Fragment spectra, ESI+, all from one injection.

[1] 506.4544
95.085 10
109.101 20
137.096 15
154.122 346 C9H16NO+
156.138 10
186.148 999 C10H20NO2+
187.152 23
363.171 16
439.392 15
456.418 34
457.403 62 C31H53O2+ (CH7NO lost)
474.429 95 C31H56NO2+ (CH4O lost)
489.429 17
506.455 235 precursor
Call: The ion is C32H60NO3+. Confidence 0.99. RT = 23.1 min

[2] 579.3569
57.069 26
71.085 107 C5H11+
85.101 87 C6H13+
251.046 12
327.077 999 C18H16O4P+
328.080 10
453.217 573 C27H34O4P+
579.357 108 precursor
Call: C36H52O4P+; most likely C36H51O4P as [M+H]+. No structure assigned. Confidence 0.97. RT = 23.5 min.
Structure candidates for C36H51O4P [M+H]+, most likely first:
- bis(4-nonylphenyl) phenyl phosphate, CCCCCCCCCc1ccc(OP(=O)(Oc2ccccc2)Oc2ccc(CCCCCCCCC)cc2)cc1 (5%)
- bis(2-nonylphenyl) phenyl phosphate, CCCCCCCCCc1ccccc1OP(=O)(Oc1ccccc1)Oc1ccccc1CCCCCCCCC (5%)
- other (90%)

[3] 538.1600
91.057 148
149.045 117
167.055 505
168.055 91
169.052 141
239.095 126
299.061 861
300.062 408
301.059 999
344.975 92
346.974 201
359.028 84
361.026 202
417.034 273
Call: Unassigned. RT = 23.7 min

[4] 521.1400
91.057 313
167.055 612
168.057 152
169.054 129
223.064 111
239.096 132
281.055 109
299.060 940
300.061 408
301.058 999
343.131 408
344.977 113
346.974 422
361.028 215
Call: Not annotated. RT = 23.7 min

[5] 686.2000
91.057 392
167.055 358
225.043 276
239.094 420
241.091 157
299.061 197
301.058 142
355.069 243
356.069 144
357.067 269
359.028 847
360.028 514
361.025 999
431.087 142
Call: Unknown. RT = 23.9 min

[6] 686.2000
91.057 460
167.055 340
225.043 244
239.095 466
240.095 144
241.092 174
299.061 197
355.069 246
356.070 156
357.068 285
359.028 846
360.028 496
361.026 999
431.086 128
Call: Not annotated. RT = 23.9 min

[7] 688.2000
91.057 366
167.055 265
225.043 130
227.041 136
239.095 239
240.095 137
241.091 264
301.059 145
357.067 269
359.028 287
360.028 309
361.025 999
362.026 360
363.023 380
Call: Not annotated. RT = 23.9 min

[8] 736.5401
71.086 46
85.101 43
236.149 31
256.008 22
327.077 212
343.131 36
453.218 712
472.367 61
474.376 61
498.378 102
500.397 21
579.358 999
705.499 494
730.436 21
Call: Unassigned. RT = 24.0 min

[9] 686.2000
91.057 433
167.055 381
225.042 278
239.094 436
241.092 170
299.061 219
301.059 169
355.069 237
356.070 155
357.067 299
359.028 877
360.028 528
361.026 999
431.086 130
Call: Not annotated. RT = 24.1 min

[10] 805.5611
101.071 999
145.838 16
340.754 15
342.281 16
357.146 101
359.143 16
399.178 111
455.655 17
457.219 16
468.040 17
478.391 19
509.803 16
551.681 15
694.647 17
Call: No annotation. RT = 24.6 min

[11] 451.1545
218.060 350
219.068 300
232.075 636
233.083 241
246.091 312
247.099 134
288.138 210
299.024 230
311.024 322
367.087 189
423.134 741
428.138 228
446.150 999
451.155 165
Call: Unassigned. RT = 24.7 min

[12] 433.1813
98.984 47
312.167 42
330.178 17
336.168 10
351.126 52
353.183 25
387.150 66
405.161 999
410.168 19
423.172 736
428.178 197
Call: No annotation. RT = 24.7 min

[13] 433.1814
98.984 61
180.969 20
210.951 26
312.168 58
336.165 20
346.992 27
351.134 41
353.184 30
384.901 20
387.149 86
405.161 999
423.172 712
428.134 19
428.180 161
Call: Unknown. RT = 24.7 min

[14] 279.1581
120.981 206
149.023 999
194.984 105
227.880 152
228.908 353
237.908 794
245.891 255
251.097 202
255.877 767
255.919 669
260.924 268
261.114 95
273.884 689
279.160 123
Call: Unassigned. RT = 25.0 min

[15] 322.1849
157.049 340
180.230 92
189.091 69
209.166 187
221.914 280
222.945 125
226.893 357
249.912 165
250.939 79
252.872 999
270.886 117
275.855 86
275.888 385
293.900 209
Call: No annotation. RT = 25.0 min

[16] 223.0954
149.023 999 C8H5O3+ (C4H10O lost)
149.096 187 C10H13O+ (C2H2O3 lost)
159.117 165
163.076 244 C10H11O2+ (C2H4O2 lost)
163.111 344
165.091 209 C10H13O2+ (C2H2O2 lost)
167.070 197 C9H11O3+ (C3H4O lost)
177.054 181 C10H9O3+ (C2H6O lost)
177.090 380 C11H13O2+ (CH2O2 lost)
177.127 452
181.123 262
205.085 283 C12H13O3+ (H2O lost)
205.121 573
223.095 757 precursor
Call: C12H15O4+; most likely C12H14O4 as [M+H]+. No structure assigned. Confidence 0.96. RT = 25.7 min.
Structure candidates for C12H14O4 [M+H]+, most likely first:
- Diethyl phthalate, CCOC(=O)c1ccccc1C(=O)OCC (18%)
- Monobutyl phthalate, CCCCOC(=O)c1ccccc1C(=O)O (6%)
- other (76%)

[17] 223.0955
107.086 151 C8H11+
117.054 230 C5H9O3+
149.023 999 C8H5O3+ (C4H10O lost)
149.097 199
159.117 172
163.076 307 C10H11O2+ (C2H4O2 lost)
163.112 384
165.092 174
177.092 197
177.127 277
181.123 169
205.085 211 C12H13O3+ (H2O lost)
205.121 563
223.093 910
Call: C12H15O4+; most likely C12H14O4 as [M+H]+. No structure assigned. Confidence 0.97. RT = 26.2 min.
Structure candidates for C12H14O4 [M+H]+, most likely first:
- Diethyl phthalate, CCOC(=O)c1ccccc1C(=O)OCC (18%)
- Monobutyl phthalate, CCCCOC(=O)c1ccccc1C(=O)O (6%)
- other (76%)

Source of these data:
Source given for the study: environmental samples
Acquired on: LTQ Orbitrap Elite
Sample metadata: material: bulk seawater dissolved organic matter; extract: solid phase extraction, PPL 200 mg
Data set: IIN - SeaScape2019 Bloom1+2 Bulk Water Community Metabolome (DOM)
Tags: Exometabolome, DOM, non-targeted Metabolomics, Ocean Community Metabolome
